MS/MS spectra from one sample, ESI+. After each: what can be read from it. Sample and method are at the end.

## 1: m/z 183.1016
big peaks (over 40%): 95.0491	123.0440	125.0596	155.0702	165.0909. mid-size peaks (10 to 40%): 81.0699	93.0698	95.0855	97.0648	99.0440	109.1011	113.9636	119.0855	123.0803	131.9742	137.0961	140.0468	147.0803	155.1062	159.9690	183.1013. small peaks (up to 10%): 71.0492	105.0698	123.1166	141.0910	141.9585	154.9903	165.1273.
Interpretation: Ion formula C10H15O3+; adduct and structure open. Eluted at 4.4 min.
Assigned peaks: 71.0492 C4H7O+; 81.0699 C6H9+; 93.0698 C7H9+ (loss of C3H6O3); 95.0491 C6H7O+ (loss of C4H8O2); 95.0855 C7H11+ (loss of C3H4O3); 97.0648 C6H9O+ (loss of C4H6O2); 99.0440 C5H7O2+ (loss of C5H8O); 105.0698 C8H9+ (loss of C2H6O3); 109.1011 C8H13+ (loss of C2H2O3); 119.0855 C9H11+ (loss of CH2O2 + H2O); 123.0440 C7H7O2+ (loss of C3H8O); 123.0803 C8H11O+ (loss of C2H4O2); 125.0596 C7H9O2+ (loss of C3H6O); 137.0961 C9H13O+ (loss of CH2O2); 140.0468 C7H8O3+•; 141.0910 C8H13O2+ (loss of C2H2O); 147.0803 C10H11O+ (loss of 2 H2O); 155.0702 C8H11O3+ (loss of C2H4); 155.1062 C9H15O2+ (loss of CO); 165.0909 C10H13O2+ (loss of H2O); 183.1013 C10H15O3+ (precursor)

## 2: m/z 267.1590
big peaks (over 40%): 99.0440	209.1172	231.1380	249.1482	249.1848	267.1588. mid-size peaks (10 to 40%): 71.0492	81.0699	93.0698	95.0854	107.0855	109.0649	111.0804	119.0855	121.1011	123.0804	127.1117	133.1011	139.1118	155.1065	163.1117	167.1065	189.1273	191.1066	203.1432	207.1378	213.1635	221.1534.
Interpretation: Ion formula C15H23O4+; adduct and structure open. Eluted at 4.4 min.
Assigned peaks: 71.0492 C4H7O+; 81.0699 C6H9+; 93.0698 C7H9+; 95.0854 C7H11+; 99.0440 C5H7O2+; 107.0855 C8H11+; 109.0649 C7H9O+; 111.0804 C7H11O+; 119.0855 C9H11+; 121.1011 C9H13+; 123.0804 C8H11O+; 127.1117 C8H15O+; 133.1011 C10H13+; 139.1118 C9H15O+; 155.1065 C9H15O2+; 163.1117 C11H15O+; 167.1065 C10H15O2+; 189.1273 C13H17O+ (loss of C2H6O3); 191.1066 C12H15O2+ (loss of C3H8O2); 203.1432 C14H19O+ (loss of CH2O2 + H2O); 207.1378 C13H19O2+ (loss of C2H4O2); 209.1172 C12H17O3+ (loss of C3H6O); 221.1534 C14H21O2+ (loss of CH2O2); 231.1380 C15H19O2+ (loss of 2 H2O); 249.1482 C15H21O3+ (loss of H2O); 267.1588 C15H23O4+ (precursor)

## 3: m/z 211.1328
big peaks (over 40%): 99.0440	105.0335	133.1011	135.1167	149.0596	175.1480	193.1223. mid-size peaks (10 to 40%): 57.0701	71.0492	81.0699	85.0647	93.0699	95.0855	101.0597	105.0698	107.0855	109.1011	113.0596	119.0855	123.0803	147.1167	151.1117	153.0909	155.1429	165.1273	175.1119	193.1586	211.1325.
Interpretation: Ion formula C12H19O3+; adduct and structure open. Eluted at 4.4 min.
Assigned peaks: 57.0701 C4H9+; 71.0492 C4H7O+; 81.0699 C6H9+; 85.0647 C5H9O+; 93.0699 C7H9+; 95.0855 C7H11+; 99.0440 C5H7O2+; 101.0597 C5H9O2+; 105.0335 C7H5O+; 105.0698 C8H9+; 107.0855 C8H11+; 109.1011 C8H13+; 113.0596 C6H9O2+ (loss of C6H10O); 119.0855 C9H11+ (loss of C3H8O3); 123.0803 C8H11O+ (loss of C4H8O2); 133.1011 C10H13+ (loss of C2H6O3); 135.1167 C10H15+ (loss of C2H4O3); 147.1167 C11H15+ (loss of CH2O2 + H2O); 149.0596 C9H9O2+ (loss of C3H10O); 151.1117 C10H15O+ (loss of C2H4O2); 153.0909 C9H13O2+ (loss of C3H6O); 155.1429 C10H19O+ (loss of C2O2); 165.1273 C11H17O+ (loss of CH2O2); 175.1119 C12H15O+ (loss of 2 H2O); 193.1223 C12H17O2+ (loss of H2O); 211.1325 C12H19O3+ (precursor)

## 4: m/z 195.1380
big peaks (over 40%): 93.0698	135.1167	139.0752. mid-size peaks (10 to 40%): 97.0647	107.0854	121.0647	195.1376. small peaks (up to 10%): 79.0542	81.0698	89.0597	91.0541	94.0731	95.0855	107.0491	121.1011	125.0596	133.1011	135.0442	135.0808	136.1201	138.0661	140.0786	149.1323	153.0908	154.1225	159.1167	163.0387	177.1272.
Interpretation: Ion formula C12H19O2+; adduct and structure open. Eluted at 4.5 min.
Assigned peaks: 79.0542 C6H7+; 93.0698 C7H9+; 95.0855 C7H11+; 97.0647 C6H9O+ (loss of C6H10O); 107.0854 C8H11+ (loss of C4H8O2); 121.0647 C8H9O+ (loss of C4H10O); 135.1167 C10H15+ (loss of C2H4O2); 139.0752 C8H11O2+ (loss of C4H8); 149.1323 C11H17+ (loss of CH2O2); 177.1272 C12H17O+ (loss of H2O); 195.1376 C12H19O2+ (precursor)

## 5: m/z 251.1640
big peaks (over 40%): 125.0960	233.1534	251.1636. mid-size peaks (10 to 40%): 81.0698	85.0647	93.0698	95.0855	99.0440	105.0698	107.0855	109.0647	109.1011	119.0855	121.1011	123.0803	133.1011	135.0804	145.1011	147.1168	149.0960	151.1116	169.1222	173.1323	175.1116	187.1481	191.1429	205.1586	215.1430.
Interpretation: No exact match. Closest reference: Dihydroartemisinin, CC1CCC2C(C)C(O)OC3OC4(C)CCC1C32OO4 ([M+H-2H2O]+ 249.1485), shifted by +2.0157 (+H2). Ion formula C15H23O3+. The link is tentative. Eluted at 4.6 min.
Assigned peaks: 81.0698 C6H9+; 85.0647 C5H9O+; 93.0698 C7H9+; 95.0855 C7H11+; 105.0698 C8H9+; 107.0855 C8H11+; 109.0647 C7H9O+; 109.1011 C8H13+; 119.0855 C9H11+; 121.1011 C9H13+; 123.0803 C8H11O+; 125.0960 C8H13O+; 133.1011 C10H13+; 135.0804 C9H11O+; 145.1011 C11H13+; 147.1168 C11H15+; 149.0960 C10H13O+; 151.1116 C10H15O+; 173.1323 C13H17+ (loss of C2H6O3); 175.1116 C12H15O+ (loss of C3H8O2); 187.1481 C14H19+ (loss of CH2O2 + H2O); 191.1429 C13H19O+ (loss of C2H4O2); 205.1586 C14H21O+ (loss of CH2O2); 215.1430 C15H19O+ (loss of 2 H2O); 233.1534 C15H21O2+ (loss of H2O); 251.1636 C15H23O3+ (precursor)

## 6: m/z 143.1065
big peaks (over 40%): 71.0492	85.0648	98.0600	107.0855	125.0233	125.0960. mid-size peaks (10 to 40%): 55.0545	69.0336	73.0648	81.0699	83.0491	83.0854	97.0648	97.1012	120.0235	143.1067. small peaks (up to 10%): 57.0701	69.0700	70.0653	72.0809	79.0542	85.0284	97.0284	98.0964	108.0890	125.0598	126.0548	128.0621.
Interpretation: Ion formula C8H15O2+; adduct and structure open. Eluted at 4.6 min.
Assigned peaks: 55.0545 C4H7+ (loss of C4H8O2); 57.0701 C4H9+ (loss of C4H6O2); 69.0336 C4H5O+ (loss of C4H10O); 69.0700 C5H9+ (loss of C3H6O2); 71.0492 C4H7O+ (loss of C4H8O); 73.0648 C4H9O+ (loss of C4H6O); 79.0542 C6H7+ (loss of C2H8O2); 81.0699 C6H9+ (loss of C2H6O2); 83.0491 C5H7O+ (loss of C3H8O); 83.0854 C6H11+ (loss of C2H4O2); 85.0284 C4H5O2+ (loss of C4H10); 85.0648 C5H9O+ (loss of C3H6O); 97.0648 C6H9O+ (loss of C2H6O); 97.1012 C7H13+ (loss of CH2O2); 107.0855 C8H11+ (loss of 2 H2O); 125.0960 C8H13O+ (loss of H2O); 143.1067 C8H15O2+ (precursor)

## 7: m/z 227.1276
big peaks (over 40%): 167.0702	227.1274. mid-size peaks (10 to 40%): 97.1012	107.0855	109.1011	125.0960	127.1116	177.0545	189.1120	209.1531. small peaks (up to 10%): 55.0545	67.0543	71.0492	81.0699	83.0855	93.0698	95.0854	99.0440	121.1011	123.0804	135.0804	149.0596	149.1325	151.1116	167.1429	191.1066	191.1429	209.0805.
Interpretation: Ion formula C12H19O4+; adduct and structure open. May be an in-source fragment. Eluted at 4.6 min.
Assigned peaks: 55.0545 C4H7+; 67.0543 C5H7+; 71.0492 C4H7O+; 81.0699 C6H9+; 83.0855 C6H11+; 93.0698 C7H9+; 95.0854 C7H11+; 97.1012 C7H13+; 99.0440 C5H7O2+; 107.0855 C8H11+; 109.1011 C8H13+; 121.1011 C9H13+; 123.0804 C8H11O+; 125.0960 C8H13O+; 127.1116 C8H15O+; 135.0804 C9H11O+ (loss of C3H8O3); 149.0596 C9H9O2+ (loss of C3H10O2); 149.1325 C11H17+ (loss of CH2O4); 151.1116 C10H15O+ (loss of C2H4O3); 167.0702 C9H11O3+ (loss of C3H8O); 189.1120 C9H17O4+ (loss of C3H2); 191.1066 C12H15O2+ (loss of 2 H2O); 227.1274 C12H19O4+ (precursor)

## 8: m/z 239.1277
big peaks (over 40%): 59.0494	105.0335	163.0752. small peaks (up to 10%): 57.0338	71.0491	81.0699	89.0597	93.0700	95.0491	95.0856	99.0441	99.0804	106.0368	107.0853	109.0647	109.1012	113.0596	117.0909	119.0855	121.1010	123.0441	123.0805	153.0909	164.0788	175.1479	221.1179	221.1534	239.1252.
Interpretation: Ion formula C13H19O4+; adduct and structure open. Eluted at 4.6 min.
Assigned peaks: 57.0338 C3H5O+; 59.0494 C3H7O+; 95.0491 C6H7O+; 105.0335 C7H5O+; 113.0596 C6H9O2+; 117.0909 C6H13O2+; 163.0752 C10H11O2+ (loss of C3H8O2); 239.1252 C13H19O4+ (precursor)

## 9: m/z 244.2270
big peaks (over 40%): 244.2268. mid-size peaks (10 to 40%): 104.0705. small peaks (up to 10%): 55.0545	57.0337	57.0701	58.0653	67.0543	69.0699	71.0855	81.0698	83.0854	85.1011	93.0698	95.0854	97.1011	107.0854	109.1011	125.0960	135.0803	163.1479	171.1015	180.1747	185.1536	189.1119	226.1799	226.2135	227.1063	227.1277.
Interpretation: C14H30NO2+; most likely C14H29NO2 as [M+H]+. No structure assigned. Eluted at 4.6 min.
Assigned peaks: 55.0545 C4H7+; 57.0337 C3H5O+; 57.0701 C4H9+; 58.0653 C3H8N+; 67.0543 C5H7+; 69.0699 C5H9+; 71.0855 C5H11+; 81.0698 C6H9+; 83.0854 C6H11+; 85.1011 C6H13+; 95.0854 C7H11+; 97.1011 C7H13+; 104.0705 C4H10NO2+; 107.0854 C8H11+; 109.1011 C8H13+; 125.0960 C8H13O+; 163.1479 C12H19+ (loss of C2H11NO2); 180.1747 C12H22N+ (loss of C2H8O2); 185.1536 C11H21O2+ (loss of C3H9N); 244.2268 C14H30NO2+ (precursor)

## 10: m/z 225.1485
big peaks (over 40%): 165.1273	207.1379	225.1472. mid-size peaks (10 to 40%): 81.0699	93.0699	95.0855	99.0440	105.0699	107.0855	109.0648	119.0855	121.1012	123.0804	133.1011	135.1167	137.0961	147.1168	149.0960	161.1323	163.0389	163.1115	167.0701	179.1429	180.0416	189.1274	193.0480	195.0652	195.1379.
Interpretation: Ion formula C13H21O3+; adduct and structure open. Eluted at 4.7 min.
Assigned peaks: 81.0699 C6H9+; 93.0699 C7H9+; 95.0855 C7H11+; 99.0440 C5H7O2+; 105.0699 C8H9+; 107.0855 C8H11+; 109.0648 C7H9O+; 119.0855 C9H11+; 121.1012 C9H13+; 123.0804 C8H11O+; 133.1011 C10H13+ (loss of C3H8O3); 135.1167 C10H15+ (loss of C3H6O3); 137.0961 C9H13O+ (loss of C4H8O2); 147.1168 C11H15+ (loss of C2H6O3); 149.0960 C10H13O+ (loss of C3H8O2); 161.1323 C12H17+ (loss of CH2O2 + H2O); 163.1115 C11H15O+ (loss of C2H6O2); 165.1273 C11H17O+ (loss of C2H4O2); 167.0701 C9H11O3+ (loss of C4H10); 179.1429 C12H19O+ (loss of CH2O2); 189.1274 C13H17O+ (loss of 2 H2O); 195.1379 C12H19O2+ (loss of CH2O); 207.1379 C13H19O2+ (loss of H2O); 225.1472 C13H21O3+ (precursor)

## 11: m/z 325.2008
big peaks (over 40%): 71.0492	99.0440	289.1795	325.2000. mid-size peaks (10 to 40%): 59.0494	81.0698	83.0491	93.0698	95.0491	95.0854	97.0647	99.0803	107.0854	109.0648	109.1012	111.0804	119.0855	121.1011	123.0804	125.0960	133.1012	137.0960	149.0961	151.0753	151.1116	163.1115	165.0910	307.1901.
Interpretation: Ion formula C18H29O5+; adduct and structure open. Eluted at 4.7 min.
Assigned peaks: 59.0494 C3H7O+; 71.0492 C4H7O+; 81.0698 C6H9+; 83.0491 C5H7O+; 93.0698 C7H9+; 95.0491 C6H7O+; 95.0854 C7H11+; 97.0647 C6H9O+; 99.0440 C5H7O2+; 99.0803 C6H11O+; 107.0854 C8H11+; 109.0648 C7H9O+; 109.1012 C8H13+; 111.0804 C7H11O+; 119.0855 C9H11+; 121.1011 C9H13+; 123.0804 C8H11O+; 125.0960 C8H13O+; 133.1012 C10H13+; 137.0960 C9H13O+; 149.0961 C10H13O+; 151.0753 C9H11O2+; 151.1116 C10H15O+; 163.1115 C11H15O+; 165.0910 C10H13O2+; 289.1795 C18H25O3+ (loss of 2 H2O); 307.1901 C18H27O4+ (loss of H2O); 325.2000 C18H29O5+ (precursor)

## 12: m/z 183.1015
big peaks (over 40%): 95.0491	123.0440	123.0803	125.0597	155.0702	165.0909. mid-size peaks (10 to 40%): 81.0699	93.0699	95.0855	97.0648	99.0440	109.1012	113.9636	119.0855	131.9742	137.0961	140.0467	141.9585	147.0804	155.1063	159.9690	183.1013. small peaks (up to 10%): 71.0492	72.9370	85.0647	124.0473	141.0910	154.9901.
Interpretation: Ion formula C10H15O3+; adduct and structure open. Eluted at 4.7 min.
Assigned peaks: 71.0492 C4H7O+; 81.0699 C6H9+; 85.0647 C5H9O+ (loss of C5H6O2); 93.0699 C7H9+ (loss of C3H6O3); 95.0491 C6H7O+ (loss of C4H8O2); 95.0855 C7H11+ (loss of C3H4O3); 97.0648 C6H9O+ (loss of C4H6O2); 99.0440 C5H7O2+ (loss of C5H8O); 109.1012 C8H13+ (loss of C2H2O3); 119.0855 C9H11+ (loss of CH2O2 + H2O); 123.0440 C7H7O2+ (loss of C3H8O); 123.0803 C8H11O+ (loss of C2H4O2); 125.0597 C7H9O2+ (loss of C3H6O); 137.0961 C9H13O+ (loss of CH2O2); 140.0467 C7H8O3+•; 141.0910 C8H13O2+ (loss of C2H2O); 147.0804 C10H11O+ (loss of 2 H2O); 155.0702 C8H11O3+ (loss of C2H4); 155.1063 C9H15O2+ (loss of CO); 165.0909 C10H13O2+ (loss of H2O); 183.1013 C10H15O3+ (precursor)

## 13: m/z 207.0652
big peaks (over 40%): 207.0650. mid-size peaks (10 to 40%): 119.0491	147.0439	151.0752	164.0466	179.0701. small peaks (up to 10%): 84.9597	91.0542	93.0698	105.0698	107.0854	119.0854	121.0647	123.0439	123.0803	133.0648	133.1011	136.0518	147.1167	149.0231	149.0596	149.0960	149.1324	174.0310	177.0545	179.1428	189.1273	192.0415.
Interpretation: Ion formula C11H11O4+; adduct and structure open. Eluted at 4.7 min.
Assigned peaks: 91.0542 C7H7+; 93.0698 C7H9+; 105.0698 C8H9+; 107.0854 C8H11+ (loss of C3O4); 119.0491 C8H7O+ (loss of C3H4O3); 119.0854 C9H11+ (loss of C2O4); 121.0647 C8H9O+ (loss of C3H2O3); 123.0439 C7H7O2+ (loss of C4H4O2); 123.0803 C8H11O+ (loss of C3O3); 133.0648 C9H9O+ (loss of C2H2O3); 136.0518 C8H8O2+•; 147.0439 C9H7O2+ (loss of C2H4O2); 149.0231 C8H5O3+ (loss of C3H6O); 149.0596 C9H9O2+ (loss of C2H2O2); 151.0752 C9H11O2+ (loss of C2O2); 164.0466 C9H8O3+•; 177.0545 C10H9O3+ (loss of CH2O); 179.0701 C10H11O3+ (loss of CO); 192.0415 C10H8O4+•; 207.0650 C11H11O4+ (precursor)

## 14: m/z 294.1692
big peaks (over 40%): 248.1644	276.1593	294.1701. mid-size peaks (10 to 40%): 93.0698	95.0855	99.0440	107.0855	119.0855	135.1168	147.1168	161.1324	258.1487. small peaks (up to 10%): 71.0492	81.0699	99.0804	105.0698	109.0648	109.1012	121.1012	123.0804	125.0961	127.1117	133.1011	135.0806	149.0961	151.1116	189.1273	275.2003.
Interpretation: Best ion formula, uncertain: C16H24NO4+. Eluted at 4.7 min.
Assigned peaks: 71.0492 C4H7O+; 81.0699 C6H9+; 93.0698 C7H9+; 95.0855 C7H11+; 99.0440 C5H7O2+; 99.0804 C6H11O+; 105.0698 C8H9+; 107.0855 C8H11+; 109.0648 C7H9O+; 109.1012 C8H13+; 119.0855 C9H11+; 121.1012 C9H13+; 123.0804 C8H11O+; 125.0961 C8H13O+; 127.1117 C8H15O+; 133.1011 C10H13+; 135.0806 C9H11O+; 135.1168 C10H15+; 147.1168 C11H15+; 149.0961 C10H13O+; 151.1116 C10H15O+; 161.1324 C12H17+; 189.1273 C13H17O+; 248.1644 C15H22NO2+ (loss of CH2O2); 258.1487 C16H20NO2+ (loss of 2 H2O); 276.1593 C16H22NO3+ (loss of H2O); 294.1701 C16H24NO4+ (precursor)

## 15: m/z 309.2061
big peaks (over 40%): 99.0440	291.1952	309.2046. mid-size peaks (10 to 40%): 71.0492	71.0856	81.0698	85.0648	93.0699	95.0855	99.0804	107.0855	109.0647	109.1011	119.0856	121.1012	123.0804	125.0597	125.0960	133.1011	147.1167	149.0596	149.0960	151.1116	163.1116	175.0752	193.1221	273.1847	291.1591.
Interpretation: Ion formula C18H29O4+; adduct and structure open. Eluted at 4.7 min.
Assigned peaks: 71.0492 C4H7O+; 71.0856 C5H11+; 81.0698 C6H9+; 85.0648 C5H9O+; 93.0699 C7H9+; 95.0855 C7H11+; 99.0440 C5H7O2+; 99.0804 C6H11O+; 107.0855 C8H11+; 109.0647 C7H9O+; 109.1011 C8H13+; 119.0856 C9H11+; 121.1012 C9H13+; 123.0804 C8H11O+; 125.0597 C7H9O2+; 125.0960 C8H13O+; 133.1011 C10H13+; 147.1167 C11H15+; 149.0596 C9H9O2+; 149.0960 C10H13O+; 151.1116 C10H15O+; 163.1116 C11H15O+; 193.1221 C12H17O2+; 273.1847 C18H25O2+ (loss of 2 H2O); 291.1952 C18H27O3+ (loss of H2O); 309.2046 C18H29O4+ (precursor)

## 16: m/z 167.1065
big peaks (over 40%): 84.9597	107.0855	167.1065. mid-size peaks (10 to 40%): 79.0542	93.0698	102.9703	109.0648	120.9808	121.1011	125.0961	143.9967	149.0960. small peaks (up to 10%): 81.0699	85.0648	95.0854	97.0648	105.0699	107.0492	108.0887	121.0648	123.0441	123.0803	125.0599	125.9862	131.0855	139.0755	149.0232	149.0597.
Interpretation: Ion formula C10H15O2+; adduct and structure open. Eluted at 4.8 min.
Assigned peaks: 79.0542 C6H7+ (loss of C4H8O2); 81.0699 C6H9+ (loss of C4H6O2); 85.0648 C5H9O+ (loss of C5H6O); 93.0698 C7H9+ (loss of C3H6O2); 95.0854 C7H11+ (loss of C3H4O2); 97.0648 C6H9O+ (loss of C4H6O); 105.0699 C8H9+ (loss of C2H6O2); 107.0492 C7H7O+ (loss of C3H8O); 107.0855 C8H11+ (loss of C2H4O2); 109.0648 C7H9O+ (loss of C3H6O); 121.0648 C8H9O+ (loss of C2H6O); 121.1011 C9H13+ (loss of CH2O2); 123.0441 C7H7O2+ (loss of C3H8); 123.0803 C8H11O+ (loss of C2H4O); 125.0599 C7H9O2+ (loss of C3H6); 125.0961 C8H13O+ (loss of C2H2O); 131.0855 C10H11+ (loss of 2 H2O); 139.0755 C8H11O2+ (loss of C2H4); 149.0960 C10H13O+ (loss of H2O); 167.1065 C10H15O2+ (precursor)

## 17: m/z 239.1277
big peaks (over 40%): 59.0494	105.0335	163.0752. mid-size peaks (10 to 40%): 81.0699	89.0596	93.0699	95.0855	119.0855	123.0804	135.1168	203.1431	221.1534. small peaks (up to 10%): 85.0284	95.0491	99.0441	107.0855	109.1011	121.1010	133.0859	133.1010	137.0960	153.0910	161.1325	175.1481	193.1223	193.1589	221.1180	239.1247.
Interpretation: C13H19O4+; most likely C13H18O4 as [M+H]+. No structure assigned. Eluted at 4.8 min.
Assigned peaks: 59.0494 C3H7O+; 81.0699 C6H9+; 85.0284 C4H5O2+; 89.0596 C4H9O2+; 93.0699 C7H9+; 95.0491 C6H7O+; 95.0855 C7H11+; 99.0441 C5H7O2+; 105.0335 C7H5O+; 107.0855 C8H11+; 109.1011 C8H13+; 119.0855 C9H11+; 121.1010 C9H13+; 123.0804 C8H11O+; 133.0859 C6H13O3+; 133.1010 C10H13+; 135.1168 C10H15+; 137.0960 C9H13O+; 153.0910 C9H13O2+ (loss of C4H6O2); 161.1325 C12H17+ (loss of CH2O4); 163.0752 C10H11O2+ (loss of C3H8O2); 193.1223 C12H17O2+ (loss of CH2O2); 221.1180 C13H17O3+ (loss of H2O)

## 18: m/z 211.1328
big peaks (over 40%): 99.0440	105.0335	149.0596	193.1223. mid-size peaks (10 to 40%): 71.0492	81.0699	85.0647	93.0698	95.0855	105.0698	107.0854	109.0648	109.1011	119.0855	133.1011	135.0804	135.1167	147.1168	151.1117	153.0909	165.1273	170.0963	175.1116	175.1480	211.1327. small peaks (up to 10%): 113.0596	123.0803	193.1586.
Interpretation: Ion formula C12H19O3+; adduct and structure open. Eluted at 4.8 min.
Assigned peaks: 71.0492 C4H7O+; 81.0699 C6H9+; 85.0647 C5H9O+; 93.0698 C7H9+; 95.0855 C7H11+; 99.0440 C5H7O2+; 105.0335 C7H5O+; 105.0698 C8H9+; 107.0854 C8H11+; 109.0648 C7H9O+; 109.1011 C8H13+; 113.0596 C6H9O2+ (loss of C6H10O); 119.0855 C9H11+ (loss of C3H8O3); 123.0803 C8H11O+ (loss of C4H8O2); 133.1011 C10H13+ (loss of C2H6O3); 135.0804 C9H11O+ (loss of C3H8O2); 135.1167 C10H15+ (loss of C2H4O3); 147.1168 C11H15+ (loss of CH2O2 + H2O); 149.0596 C9H9O2+ (loss of C3H10O); 151.1117 C10H15O+ (loss of C2H4O2); 153.0909 C9H13O2+ (loss of C3H6O); 165.1273 C11H17O+ (loss of CH2O2); 175.1116 C12H15O+ (loss of 2 H2O); 193.1223 C12H17O2+ (loss of H2O); 211.1327 C12H19O3+ (precursor)

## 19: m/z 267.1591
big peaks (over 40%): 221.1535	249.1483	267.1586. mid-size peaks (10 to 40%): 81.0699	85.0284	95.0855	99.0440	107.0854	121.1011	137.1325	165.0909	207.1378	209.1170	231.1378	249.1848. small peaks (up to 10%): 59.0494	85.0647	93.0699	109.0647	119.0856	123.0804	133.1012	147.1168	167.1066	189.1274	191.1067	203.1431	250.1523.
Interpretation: Ion formula C15H23O4+; adduct and structure open. Eluted at 4.8 min.
Assigned peaks: 59.0494 C3H7O+; 81.0699 C6H9+; 85.0284 C4H5O2+; 85.0647 C5H9O+; 93.0699 C7H9+; 95.0855 C7H11+; 99.0440 C5H7O2+; 107.0854 C8H11+; 109.0647 C7H9O+; 119.0856 C9H11+; 121.1011 C9H13+; 123.0804 C8H11O+; 133.1012 C10H13+; 137.1325 C10H17+; 147.1168 C11H15+; 165.0909 C10H13O2+; 167.1066 C10H15O2+; 189.1274 C13H17O+ (loss of C2H6O3); 191.1067 C12H15O2+ (loss of C3H8O2); 203.1431 C14H19O+ (loss of CH2O2 + H2O); 207.1378 C13H19O2+ (loss of C2H4O2); 209.1170 C12H17O3+ (loss of C3H6O); 221.1535 C14H21O2+ (loss of CH2O2); 231.1378 C15H19O2+ (loss of 2 H2O); 249.1483 C15H21O3+ (loss of H2O); 267.1586 C15H23O4+ (precursor)

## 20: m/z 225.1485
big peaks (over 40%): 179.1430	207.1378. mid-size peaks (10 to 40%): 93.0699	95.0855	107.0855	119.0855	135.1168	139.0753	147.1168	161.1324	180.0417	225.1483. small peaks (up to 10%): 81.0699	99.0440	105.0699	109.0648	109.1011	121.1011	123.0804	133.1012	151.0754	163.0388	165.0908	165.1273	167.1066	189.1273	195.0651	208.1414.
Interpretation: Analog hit: 2-(6-hydroxy-6-methyloctyl)-2H-furan-5-one | CCC(C)(O)CCCCCC1C=CC(=O)O1 | [M+H-H2O]+ | delta +15.9949 | +O. That gives C13H21O3+. Treat the relationship as a lead only. Eluted at 4.8 min.
Assigned peaks: 81.0699 C6H9+; 93.0699 C7H9+; 95.0855 C7H11+; 99.0440 C5H7O2+; 105.0699 C8H9+; 107.0855 C8H11+; 109.0648 C7H9O+; 109.1011 C8H13+; 119.0855 C9H11+; 121.1011 C9H13+; 123.0804 C8H11O+; 133.1012 C10H13+ (loss of C3H8O3); 135.1168 C10H15+ (loss of C3H6O3); 139.0753 C8H11O2+ (loss of C5H10O); 147.1168 C11H15+ (loss of C2H6O3); 151.0754 C9H11O2+ (loss of C4H10O); 165.0908 C10H13O2+ (loss of C3H8O); 165.1273 C11H17O+ (loss of C2H4O2); 167.1066 C10H15O2+ (loss of C3H6O); 179.1430 C12H19O+ (loss of CH2O2); 189.1273 C13H17O+ (loss of 2 H2O); 207.1378 C13H19O2+ (loss of H2O); 225.1483 C13H21O3+ (precursor)

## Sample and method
Source given for the study: built environment
Mass spectrometer: Q Exactive
Method: C18 positive ESI Q Exactive Plus
Setting: teaching building
Material: wood surface swab
Surface location: Male Statue
Extract: 50% ethanol
Title: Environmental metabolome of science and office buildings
